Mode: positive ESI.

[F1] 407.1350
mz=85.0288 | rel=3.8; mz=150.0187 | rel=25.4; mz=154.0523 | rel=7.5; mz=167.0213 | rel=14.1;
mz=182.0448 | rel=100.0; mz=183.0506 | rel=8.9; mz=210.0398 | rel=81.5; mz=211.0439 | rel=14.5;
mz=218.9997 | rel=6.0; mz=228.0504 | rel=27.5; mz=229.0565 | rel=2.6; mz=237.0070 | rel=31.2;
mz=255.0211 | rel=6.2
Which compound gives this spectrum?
Unknown. tR 1.1 min.

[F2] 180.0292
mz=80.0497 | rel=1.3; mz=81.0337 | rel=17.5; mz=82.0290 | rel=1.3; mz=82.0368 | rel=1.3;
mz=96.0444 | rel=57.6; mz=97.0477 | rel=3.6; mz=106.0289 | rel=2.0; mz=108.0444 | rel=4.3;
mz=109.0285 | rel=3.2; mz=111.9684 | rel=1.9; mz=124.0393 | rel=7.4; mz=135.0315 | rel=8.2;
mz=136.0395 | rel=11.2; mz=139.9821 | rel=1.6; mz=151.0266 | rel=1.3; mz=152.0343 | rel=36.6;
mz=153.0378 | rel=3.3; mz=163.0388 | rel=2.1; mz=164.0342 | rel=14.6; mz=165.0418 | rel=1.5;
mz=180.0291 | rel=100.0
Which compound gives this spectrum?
Ion formula C8H6NO4+; adduct and structure open. tR 0.8 min.
Fragment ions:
m/z 81.0337 C5H5O+ (C3HNO3 lost)
m/z 96.0444 C5H6NO+ (C3O3 lost)
m/z 108.0444 C6H6NO+ (C2O3 lost)
m/z 109.0285 C6H5O2+ (C2HNO2 lost)
m/z 124.0393 C6H6NO2+ (C2O2 lost)
m/z 135.0315 C7H5NO2+•
m/z 136.0395 C7H6NO2+ (CO2 lost)
m/z 152.0343 C7H6NO3+ (CO lost)
m/z 180.0291 C8H6NO4+ (precursor)
Structure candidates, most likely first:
7-hydroxy-4H-1,4-benzoxazine-2,3-dione, O=c1[nH]c2ccc(O)cc2oc1=O as [M+H]+: 0.09
TRIBOA, O=C1C(O)Oc2cc(O)ccc2N1O as [M+H-H2O]+: 0.06
other: 0.85

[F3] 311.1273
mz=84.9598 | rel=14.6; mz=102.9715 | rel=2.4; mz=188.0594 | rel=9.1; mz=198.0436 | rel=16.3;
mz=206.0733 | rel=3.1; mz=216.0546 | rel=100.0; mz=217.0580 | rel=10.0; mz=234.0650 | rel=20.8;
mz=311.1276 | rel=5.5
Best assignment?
Unknown. tR 1.0 min.

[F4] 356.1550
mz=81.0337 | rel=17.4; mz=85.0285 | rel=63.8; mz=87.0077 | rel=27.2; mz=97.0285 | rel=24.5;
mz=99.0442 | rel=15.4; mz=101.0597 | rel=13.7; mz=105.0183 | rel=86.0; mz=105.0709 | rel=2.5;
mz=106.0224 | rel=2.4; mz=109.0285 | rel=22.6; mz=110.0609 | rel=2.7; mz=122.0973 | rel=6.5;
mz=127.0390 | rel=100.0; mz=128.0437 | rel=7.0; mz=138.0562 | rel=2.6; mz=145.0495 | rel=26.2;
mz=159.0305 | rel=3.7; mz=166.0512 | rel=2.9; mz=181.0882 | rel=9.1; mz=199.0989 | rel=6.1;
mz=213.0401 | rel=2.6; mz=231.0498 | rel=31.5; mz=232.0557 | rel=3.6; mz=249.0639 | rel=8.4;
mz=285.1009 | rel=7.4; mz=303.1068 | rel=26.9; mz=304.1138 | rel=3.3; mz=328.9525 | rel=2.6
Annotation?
C13H26NO10+; most likely C13H22O10 as [M+NH4]+. No structure assigned. tR 0.7 min.
Fragment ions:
m/z 81.0337 C5H5O+
m/z 85.0285 C4H5O2+
m/z 87.0077 C3H3O3+
m/z 97.0285 C5H5O2+
m/z 99.0442 C5H7O2+
m/z 101.0597 C5H9O2+
m/z 105.0183 C3H5O4+
m/z 109.0285 C6H5O2+
m/z 127.0390 C6H7O3+
m/z 145.0495 C6H9O4+
m/z 303.1068 C13H19O8+ (2 H2O + NH3 lost)

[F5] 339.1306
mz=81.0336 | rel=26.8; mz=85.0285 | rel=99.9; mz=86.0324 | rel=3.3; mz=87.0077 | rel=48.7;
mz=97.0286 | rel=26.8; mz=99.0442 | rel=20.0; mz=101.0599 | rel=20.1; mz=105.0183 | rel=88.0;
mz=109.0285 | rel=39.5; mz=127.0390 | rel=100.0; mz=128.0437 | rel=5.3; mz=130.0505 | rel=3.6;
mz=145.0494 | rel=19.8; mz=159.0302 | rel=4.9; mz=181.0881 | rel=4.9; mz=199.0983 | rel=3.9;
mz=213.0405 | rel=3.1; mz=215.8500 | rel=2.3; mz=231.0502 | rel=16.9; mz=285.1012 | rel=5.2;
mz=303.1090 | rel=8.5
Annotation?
C13H23O10+; most likely C13H22O10 as [M+H]+. No structure assigned. tR 0.7 min.
Fragment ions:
m/z 81.0336 C5H5O+
m/z 85.0285 C4H5O2+
m/z 87.0077 C3H3O3+
m/z 97.0286 C5H5O2+
m/z 99.0442 C5H7O2+
m/z 101.0599 C5H9O2+
m/z 105.0183 C3H5O4+
m/z 109.0285 C6H5O2+
m/z 127.0390 C6H7O3+
m/z 145.0494 C6H9O4+
m/z 303.1090 C13H19O8+ (2 H2O lost)

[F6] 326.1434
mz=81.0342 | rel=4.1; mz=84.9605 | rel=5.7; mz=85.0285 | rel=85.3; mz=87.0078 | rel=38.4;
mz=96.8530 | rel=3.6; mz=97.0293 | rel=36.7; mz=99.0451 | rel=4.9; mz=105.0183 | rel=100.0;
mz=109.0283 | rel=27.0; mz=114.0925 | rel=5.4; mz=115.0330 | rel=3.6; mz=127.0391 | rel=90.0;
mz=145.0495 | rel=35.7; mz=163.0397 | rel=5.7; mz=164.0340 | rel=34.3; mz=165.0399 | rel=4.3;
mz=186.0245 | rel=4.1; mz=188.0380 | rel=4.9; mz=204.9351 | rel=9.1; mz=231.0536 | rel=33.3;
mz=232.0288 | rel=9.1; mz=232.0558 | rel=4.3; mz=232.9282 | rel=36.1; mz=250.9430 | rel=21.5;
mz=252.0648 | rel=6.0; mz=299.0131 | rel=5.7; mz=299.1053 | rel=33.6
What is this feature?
Ion formula C12H24NO9+; adduct and structure open. Class: Organooxygen compounds. tR 1.1 min.
Fragment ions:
m/z 81.0342 C5H5O+
m/z 85.0285 C4H5O2+
m/z 87.0078 C3H3O3+
m/z 97.0293 C5H5O2+
m/z 99.0451 C5H7O2+
m/z 105.0183 C3H5O4+
m/z 109.0283 C6H5O2+
m/z 127.0391 C6H7O3+
m/z 145.0495 C6H9O4+
m/z 163.0397 C9H7O3+
m/z 164.0340 C8H6NO3+
m/z 186.0245 C3H8NO8+

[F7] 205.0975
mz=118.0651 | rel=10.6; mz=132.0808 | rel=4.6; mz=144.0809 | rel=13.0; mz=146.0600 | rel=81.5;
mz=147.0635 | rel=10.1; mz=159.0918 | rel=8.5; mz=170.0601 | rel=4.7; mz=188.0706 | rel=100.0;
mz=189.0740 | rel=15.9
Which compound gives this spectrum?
C11H12N2O2, seen as [M+H]+. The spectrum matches Tryptophan, NC(Cc1c[nH]c2ccccc12)C(=O)O (MSI level 2). The spectrum does not separate it from O=C(O)CNCc1c[nH]c2ccccc12. Compound class: Organoheterocyclic compounds > Indoles and derivatives. tR 1.0 min.
Fragment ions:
m/z 118.0651 C8H8N+ (C3H5NO2 lost)
m/z 132.0808 C9H10N+ (C2H3NO2 lost)
m/z 144.0809 C10H10N+ (CH3NO2 lost)
m/z 146.0600 C9H8NO+ (C2H5NO lost)
m/z 159.0918 C10H11N2+ (CH2O2 lost)
m/z 170.0601 C11H8NO+ (H2O + NH3 lost)
m/z 188.0706 C11H10NO2+ (NH3 lost)

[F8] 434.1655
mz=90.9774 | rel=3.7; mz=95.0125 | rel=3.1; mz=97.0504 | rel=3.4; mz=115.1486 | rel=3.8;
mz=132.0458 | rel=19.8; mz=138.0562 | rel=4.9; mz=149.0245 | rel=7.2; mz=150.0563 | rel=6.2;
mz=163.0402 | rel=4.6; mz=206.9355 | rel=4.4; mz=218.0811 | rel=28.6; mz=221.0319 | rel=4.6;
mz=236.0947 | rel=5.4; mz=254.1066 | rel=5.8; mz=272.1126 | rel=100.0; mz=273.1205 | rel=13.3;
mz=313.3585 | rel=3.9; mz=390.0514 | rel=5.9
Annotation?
C18H28NO11+; most likely C18H27NO11 as [M+H]+. No structure assigned. tR 1.2 min.
Fragment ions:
m/z 218.0811 C12H12NO3+
m/z 272.1126 C12H18NO6+
m/z 273.1205 C12H19NO6+•
Structure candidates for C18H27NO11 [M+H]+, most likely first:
O=C(O)c1ccccc1NCC(O)C(OC1OC(CO)C(O)C(O)C1O)C(O)CO (in silico): 0.11
O=C(O)c1ccccc1NCC(O)C(O)C(O)COC1OC(CO)C(O)C(O)C1O (in silico): 0.06
O=C(O)c1ccccc1NCC(O)C(O)C(CO)OC1OC(CO)C(O)C(O)C1O (in silico): 0.03
other: 0.80

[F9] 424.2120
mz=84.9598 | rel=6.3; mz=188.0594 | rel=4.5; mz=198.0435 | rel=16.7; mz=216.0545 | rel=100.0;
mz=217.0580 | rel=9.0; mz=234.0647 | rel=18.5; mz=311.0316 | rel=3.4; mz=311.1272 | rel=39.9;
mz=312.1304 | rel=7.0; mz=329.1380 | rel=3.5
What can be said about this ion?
Not annotated. tR 1.0 min.

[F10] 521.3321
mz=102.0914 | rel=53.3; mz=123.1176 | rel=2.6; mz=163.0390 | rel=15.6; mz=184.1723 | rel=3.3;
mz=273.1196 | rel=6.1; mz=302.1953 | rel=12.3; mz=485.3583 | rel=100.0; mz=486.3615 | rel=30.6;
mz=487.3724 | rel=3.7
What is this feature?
Not annotated. tR 1.5 min.

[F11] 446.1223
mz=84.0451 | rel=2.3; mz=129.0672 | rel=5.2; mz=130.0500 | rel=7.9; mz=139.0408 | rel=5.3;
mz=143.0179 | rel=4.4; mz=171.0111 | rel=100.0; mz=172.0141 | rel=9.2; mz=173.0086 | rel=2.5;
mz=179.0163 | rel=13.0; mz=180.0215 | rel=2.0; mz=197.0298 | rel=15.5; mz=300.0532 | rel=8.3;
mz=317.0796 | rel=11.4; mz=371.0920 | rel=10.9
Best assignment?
C17H24N3O9S+; most likely C17H23N3O9S as [M+H]+. No structure assigned. Class: Carboxylic acids and derivatives. tR 1.5 min.
Fragment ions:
m/z 130.0500 C5H8NO3+
m/z 143.0179 C2H7O7+
m/z 171.0111 C7H7O3S+
m/z 179.0163 C9H7O2S+
m/z 197.0298 C5H9O8+
m/z 300.0532 C12H14NO6S+
m/z 317.0796 C12H17N2O6S+
m/z 371.0920 C15H19N2O7S+ (C2H5NO2 lost)
Structure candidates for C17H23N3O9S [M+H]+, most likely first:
COc1cc(O)cc(SCC(NC(=O)CCC(N)C(=O)O)C(=O)NCC(=O)O)c1O: 0.07
Cc1c(O)cc(O)c(O)c1SCC(NC(=O)CCC(N)C(=O)O)C(=O)NCC(=O)O (in silico): 0.04
Cc1cc(O)c(O)c(O)c1SCC(NC(=O)CCC(N)C(=O)O)C(=O)NCC(=O)O (in silico): 0.04
Cc1c(SCC(NC(=O)CCC(N)C(=O)O)C(=O)NCC(=O)O)cc(O)c(O)c1O (in silico): 0.03
other: 0.82

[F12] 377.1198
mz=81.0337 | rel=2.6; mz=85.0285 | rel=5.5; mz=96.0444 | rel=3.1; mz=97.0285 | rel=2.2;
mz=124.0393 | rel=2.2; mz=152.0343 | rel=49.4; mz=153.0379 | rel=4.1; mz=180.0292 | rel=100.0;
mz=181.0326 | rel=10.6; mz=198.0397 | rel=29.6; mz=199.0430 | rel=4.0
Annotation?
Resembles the [M+NH4]+ spectrum of HMBOA + O-Hex (COc1ccc2c(c1)OC(OC1OC(CO)C(O)C(O)C1O)C(=O)N2, m/z 375.1398); the precursor differs by +O -CH2. Ion C14H21N2O10+, neutral C14H17NO10. Treat the relationship as a lead only. tR 0.9 min.
Fragment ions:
m/z 81.0337 C5H5O+
m/z 85.0285 C4H5O2+
m/z 97.0285 C5H5O2+
m/z 124.0393 C6H6NO2+
m/z 152.0343 C7H6NO3+
m/z 180.0292 C8H6NO4+
m/z 198.0397 C8H8NO5+

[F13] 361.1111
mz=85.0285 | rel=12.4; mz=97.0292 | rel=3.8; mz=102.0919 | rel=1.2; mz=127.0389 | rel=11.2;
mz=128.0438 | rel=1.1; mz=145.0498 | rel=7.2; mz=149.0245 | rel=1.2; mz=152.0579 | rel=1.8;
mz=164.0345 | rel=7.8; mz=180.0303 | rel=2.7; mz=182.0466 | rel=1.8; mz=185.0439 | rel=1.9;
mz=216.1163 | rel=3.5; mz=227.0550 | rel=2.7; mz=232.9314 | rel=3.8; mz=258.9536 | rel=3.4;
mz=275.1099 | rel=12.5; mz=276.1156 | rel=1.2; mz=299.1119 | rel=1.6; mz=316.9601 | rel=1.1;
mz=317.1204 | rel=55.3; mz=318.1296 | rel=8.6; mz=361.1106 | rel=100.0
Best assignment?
C13H22NaO10+; most likely C13H22O10 as [M+Na]+. No structure assigned. tR 0.6 min.
Fragment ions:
m/z 85.0285 C4H5O2+
m/z 97.0292 C5H5O2+
m/z 127.0389 C6H7O3+
m/z 145.0498 C6H9O4+
m/z 227.0550 C10H11O6+
m/z 275.1099 C10H20NaO7+ (C3H2O3 lost)
m/z 317.1204 C12H22NaO8+ (CO2 lost)
m/z 361.1106 C13H22NaO10+ (precursor)

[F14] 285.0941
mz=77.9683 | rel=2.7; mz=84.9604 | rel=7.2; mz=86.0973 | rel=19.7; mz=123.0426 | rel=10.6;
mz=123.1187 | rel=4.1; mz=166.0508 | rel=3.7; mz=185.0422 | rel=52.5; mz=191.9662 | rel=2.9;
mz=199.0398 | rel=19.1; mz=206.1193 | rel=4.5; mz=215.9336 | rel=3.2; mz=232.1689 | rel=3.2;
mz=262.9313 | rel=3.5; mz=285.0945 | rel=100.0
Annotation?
Unknown. tR 1.2 min.

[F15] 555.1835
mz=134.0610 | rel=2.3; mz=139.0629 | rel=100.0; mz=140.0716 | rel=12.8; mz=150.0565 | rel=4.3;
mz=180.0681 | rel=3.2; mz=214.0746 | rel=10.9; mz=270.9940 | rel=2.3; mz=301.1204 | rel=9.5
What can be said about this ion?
Unassigned. tR 1.3 min.

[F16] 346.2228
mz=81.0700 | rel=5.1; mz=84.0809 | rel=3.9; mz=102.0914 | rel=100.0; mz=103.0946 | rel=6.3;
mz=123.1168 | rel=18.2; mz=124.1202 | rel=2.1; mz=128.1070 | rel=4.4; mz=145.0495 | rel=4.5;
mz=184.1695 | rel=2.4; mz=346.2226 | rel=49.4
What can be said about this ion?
C17H32NO6+; most likely C17H31NO6 as [M+H]+. No structure assigned. tR 1.1 min.
Fragment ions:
m/z 81.0700 C6H9+
m/z 102.0914 C5H12NO+
m/z 128.1070 C7H14NO+
m/z 145.0495 C6H9O4+
m/z 346.2226 C17H32NO6+ (precursor)
Structure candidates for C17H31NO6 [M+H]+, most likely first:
CC1(C)CC(OC(=O)CCC(=O)OCCO)CC(C)(C)N1CCO (in silico): 0.16
CC1(C)CC(OCCOC(=O)CCC(=O)O)CC(C)(C)N1CCO (in silico): 0.05
other: 0.79

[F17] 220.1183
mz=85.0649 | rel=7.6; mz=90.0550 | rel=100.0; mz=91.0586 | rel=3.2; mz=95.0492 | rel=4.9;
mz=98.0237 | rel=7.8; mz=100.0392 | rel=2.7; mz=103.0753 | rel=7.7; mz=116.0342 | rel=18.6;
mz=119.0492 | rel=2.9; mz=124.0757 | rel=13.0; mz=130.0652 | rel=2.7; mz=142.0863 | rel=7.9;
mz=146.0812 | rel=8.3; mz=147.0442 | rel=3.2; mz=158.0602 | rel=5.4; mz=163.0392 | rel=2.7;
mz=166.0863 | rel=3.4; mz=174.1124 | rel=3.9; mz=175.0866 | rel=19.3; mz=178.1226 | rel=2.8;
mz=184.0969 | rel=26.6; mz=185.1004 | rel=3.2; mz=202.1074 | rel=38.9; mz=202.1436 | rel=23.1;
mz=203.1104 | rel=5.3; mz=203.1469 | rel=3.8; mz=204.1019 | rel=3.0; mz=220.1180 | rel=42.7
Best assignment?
[M+H]+ of C9H17NO5. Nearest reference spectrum pantothenic acid, CC(C)(CO)C(O)C(=O)NCCC(=O)O; the fit is partial, so an isomer is as likely. Belongs to Organooxygen compounds. tR 0.6 min.
Fragment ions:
m/z 85.0649 C5H9O+
m/z 90.0550 C3H8NO2+
m/z 95.0492 C6H7O+
m/z 98.0237 C4H4NO2+
m/z 100.0392 C4H6NO2+
m/z 103.0753 C5H11O2+
m/z 116.0342 C4H6NO3+
m/z 124.0757 C7H10NO+ (C2H8O4 lost)
m/z 142.0863 C7H12NO2+ (C2H6O3 lost)
m/z 166.0863 C9H12NO2+ (3 H2O lost)
m/z 174.1124 C8H16NO3+ (CH2O2 lost)
m/z 184.0969 C9H14NO3+ (2 H2O lost)
m/z 202.1074 C9H16NO4+ (H2O lost)
m/z 220.1180 C9H18NO5+ (precursor)

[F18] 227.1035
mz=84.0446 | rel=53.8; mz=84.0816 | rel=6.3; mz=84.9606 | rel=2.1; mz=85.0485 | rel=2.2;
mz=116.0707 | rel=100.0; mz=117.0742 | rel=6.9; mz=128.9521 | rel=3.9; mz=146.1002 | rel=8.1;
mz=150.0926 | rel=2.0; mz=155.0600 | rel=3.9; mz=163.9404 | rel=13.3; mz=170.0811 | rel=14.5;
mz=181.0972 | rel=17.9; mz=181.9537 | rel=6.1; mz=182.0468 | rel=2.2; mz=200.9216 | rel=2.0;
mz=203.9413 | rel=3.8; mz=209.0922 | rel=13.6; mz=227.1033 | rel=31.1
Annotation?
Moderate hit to PyroGlu-Pro, C1CC(=O)NC1C(=O)N1CCCC1C(=O)O; C10H14N2O4 as [M+H]+. The formula is firmer than the structure. tR 0.6 min.
Fragment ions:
m/z 84.0446 C4H6NO+
m/z 84.0816 C5H10N+
m/z 116.0707 C5H10NO2+
m/z 181.0972 C9H13N2O2+ (CH2O2 lost)
m/z 209.0922 C10H13N2O3+ (H2O lost)
m/z 227.1033 C10H15N2O4+ (precursor)

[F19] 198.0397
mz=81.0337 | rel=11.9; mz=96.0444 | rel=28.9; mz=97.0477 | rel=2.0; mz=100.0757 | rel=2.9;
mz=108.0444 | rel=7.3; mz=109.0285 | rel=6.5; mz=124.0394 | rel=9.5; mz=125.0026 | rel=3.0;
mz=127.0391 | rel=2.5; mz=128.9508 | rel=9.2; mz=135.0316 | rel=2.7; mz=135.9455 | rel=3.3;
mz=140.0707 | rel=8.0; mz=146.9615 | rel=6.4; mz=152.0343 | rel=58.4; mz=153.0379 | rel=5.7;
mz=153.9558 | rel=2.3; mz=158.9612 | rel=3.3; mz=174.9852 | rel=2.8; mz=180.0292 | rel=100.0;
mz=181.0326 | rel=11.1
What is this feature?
Ion formula C8H8NO5+; adduct and structure open. tR 0.8 min.
Fragment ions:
m/z 81.0337 C5H5O+
m/z 96.0444 C5H6NO+
m/z 108.0444 C6H6NO+ (C2H2O4 lost)
m/z 109.0285 C6H5O2+ (C2H3NO3 lost)
m/z 124.0394 C6H6NO2+ (C2H2O3 lost)
m/z 152.0343 C7H6NO3+ (CH2O2 lost)
m/z 180.0292 C8H6NO4+ (H2O lost)

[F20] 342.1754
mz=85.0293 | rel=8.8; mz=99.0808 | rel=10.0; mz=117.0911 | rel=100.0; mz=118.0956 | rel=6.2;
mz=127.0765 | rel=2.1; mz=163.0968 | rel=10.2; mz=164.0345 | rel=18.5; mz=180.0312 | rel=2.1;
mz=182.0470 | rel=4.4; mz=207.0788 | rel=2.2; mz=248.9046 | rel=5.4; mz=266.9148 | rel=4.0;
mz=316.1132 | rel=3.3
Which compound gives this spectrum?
C13H28NO9+; most likely C13H24O9 as [M+NH4]+. No structure assigned. Class: Fatty Acyls. tR 1.0 min.
Fragment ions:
m/z 85.0293 C4H5O2+
m/z 99.0808 C6H11O+
m/z 117.0911 C6H13O2+
m/z 163.0968 C7H15O4+
m/z 164.0345 C8H6NO3+

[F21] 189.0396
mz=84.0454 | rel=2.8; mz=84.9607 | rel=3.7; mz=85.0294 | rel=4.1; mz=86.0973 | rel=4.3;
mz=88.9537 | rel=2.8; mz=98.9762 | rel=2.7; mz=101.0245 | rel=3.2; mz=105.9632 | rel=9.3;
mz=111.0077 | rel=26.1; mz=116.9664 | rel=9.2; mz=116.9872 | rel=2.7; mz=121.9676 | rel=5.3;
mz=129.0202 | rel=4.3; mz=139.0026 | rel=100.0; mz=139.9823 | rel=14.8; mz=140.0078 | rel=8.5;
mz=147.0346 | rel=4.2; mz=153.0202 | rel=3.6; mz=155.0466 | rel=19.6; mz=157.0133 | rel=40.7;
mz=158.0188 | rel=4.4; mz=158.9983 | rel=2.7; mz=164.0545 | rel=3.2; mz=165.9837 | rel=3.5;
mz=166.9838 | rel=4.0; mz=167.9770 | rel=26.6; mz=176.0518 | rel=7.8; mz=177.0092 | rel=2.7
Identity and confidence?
C7H9O6+; most likely C7H8O6 as [M+H]+. No structure assigned. Class: Carboxylic acids and derivatives. tR 0.7 min.
Fragment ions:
m/z 85.0294 C4H5O2+
m/z 111.0077 C5H3O3+ (C2H6O3 lost)
m/z 157.0133 C6H5O5+ (CH4O lost)
Structure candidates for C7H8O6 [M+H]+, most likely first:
2-(methoxycarbonylmethyl)but-2-enedioic acid, COC(=O)CC(=CC(=O)O)C(=O)O: 0.21
3-(methoxycarbonyl)pent-2-enedioic acid, COC(=O)C(=CC(=O)O)CC(=O)O: 0.10
other: 0.69

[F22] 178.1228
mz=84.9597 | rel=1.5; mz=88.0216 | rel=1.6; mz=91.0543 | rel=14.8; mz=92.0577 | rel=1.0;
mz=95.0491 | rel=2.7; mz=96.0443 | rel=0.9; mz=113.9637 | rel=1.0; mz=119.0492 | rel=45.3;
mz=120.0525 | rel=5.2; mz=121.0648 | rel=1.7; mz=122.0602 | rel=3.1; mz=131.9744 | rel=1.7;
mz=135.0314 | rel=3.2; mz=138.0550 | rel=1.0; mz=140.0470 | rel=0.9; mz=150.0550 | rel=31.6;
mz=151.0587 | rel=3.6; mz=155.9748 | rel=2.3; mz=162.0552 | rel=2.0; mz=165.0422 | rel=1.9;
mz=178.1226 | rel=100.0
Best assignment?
Ion formula C11H16NO+; adduct and structure open. tR 1.2 min.
Fragment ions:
m/z 91.0543 C7H7+ (C4H9NO lost)
m/z 95.0491 C6H7O+ (C5H9N lost)
m/z 119.0492 C8H7O+ (C3H9N lost)
m/z 122.0602 C7H8NO+ (C4H8 lost)
m/z 178.1226 C11H16NO+ (precursor)

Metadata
Sample origin: Zea mays
Mass spectrometer: Q-Exactive
Preparation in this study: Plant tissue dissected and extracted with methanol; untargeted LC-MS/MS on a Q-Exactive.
Material: corn plant tissue
Treatment: untreated control
Extract: methanol
Project: Corn-Bacillus Interaction V
Tags: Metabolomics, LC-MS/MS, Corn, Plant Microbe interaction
